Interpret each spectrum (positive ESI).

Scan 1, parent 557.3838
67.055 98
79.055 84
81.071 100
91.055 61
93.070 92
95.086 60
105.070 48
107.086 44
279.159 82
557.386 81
Composition C34H53O6+; not identified further. Confidence 0.97. Energy setting: 27.5.
Assigned peaks: 557.386 precursor | 279.159 C16H23O4+ | 107.086 C8H11+ | 105.070 C8H9+ | 95.086 C7H11+ | 93.070 C7H9+ | 91.055 C7H7+ | 81.071 C6H9+ | 79.055 C6H7+ | 67.055 C5H7+

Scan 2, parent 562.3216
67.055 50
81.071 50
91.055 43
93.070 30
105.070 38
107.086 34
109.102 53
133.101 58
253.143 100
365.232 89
Ion C27H48NO11+, likely [M+NH4]+ of C27H44O11; structure open. Confidence 0.99. Energy setting: 27.5.
Assigned peaks: 365.232 C21H33O5+ | 253.143 C14H21O4+ | 133.101 C10H13+ | 109.102 C8H13+ | 107.086 C8H11+ | 105.070 C8H9+ | 93.070 C7H9+ | 91.055 C7H7+ | 81.071 C6H9+ | 67.055 C5H7+

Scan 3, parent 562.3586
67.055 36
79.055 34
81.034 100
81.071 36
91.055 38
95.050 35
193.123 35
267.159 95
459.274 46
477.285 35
Ion C28H52NO10+, likely [M+NH4]+ of C28H48O10; structure open. Confidence 0.98. Energy setting: 27.5.
Assigned peaks: 477.285 C27H41O7+ (CH11NO3 lost) | 459.274 C27H39O6+ | 267.159 C15H23O4+ | 193.123 C12H17O2+ | 95.050 C6H7O+ | 91.055 C7H7+ | 81.071 C6H9+ | 81.034 C5H5O+ | 79.055 C6H7+ | 67.055 C5H7+

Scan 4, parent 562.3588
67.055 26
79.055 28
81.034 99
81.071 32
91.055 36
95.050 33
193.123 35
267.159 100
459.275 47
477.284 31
Ion C28H52NO10+, likely [M+NH4]+ of C28H48O10; structure open. Confidence 0.98. Energy setting: 27.5.
Assigned peaks: 477.284 C27H41O7+ (CH11NO3 lost) | 459.275 C27H39O6+ | 267.159 C15H23O4+ | 193.123 C12H17O2+ | 95.050 C6H7O+ | 91.055 C7H7+ | 81.071 C6H9+ | 81.034 C5H5O+ | 79.055 C6H7+ | 67.055 C5H7+

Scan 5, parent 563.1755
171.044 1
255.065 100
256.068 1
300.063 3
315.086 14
Composition C27H31O13+; not identified further. Confidence 0.98. Energy setting: 27.5.
Possible structures for C27H30O13 [M+H]+ (probability): CC1OC(OCC2OC(Oc3ccc4c(=O)c(-c5ccc(O)cc5)coc4c3)C(O)C(O)C2O)C(O)C(O)C1O, p=0.14 | CC1OC(OC2C(Oc3cc(O)c4c(=O)cc(-c5ccccc5)oc4c3)OC(CO)C(O)C2O)C(O)C(O)C1O, p=0.10 | CC1OC(OCC2OC(Oc3ccc(-c4coc5cc(O)ccc5c4=O)cc3)C(O)C(O)C2O)C(O)C(O)C1O, p=0.09 | not listed, p=0.67
Assigned peaks: 315.086 C17H15O6+ | 255.065 C15H11O4+

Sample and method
Study organism: Wisteria sinensis
Mass spectrometer: Q Exactive
Project: Reference metabolome of Wisteria sinensis, several tissues, redundant spectra removed
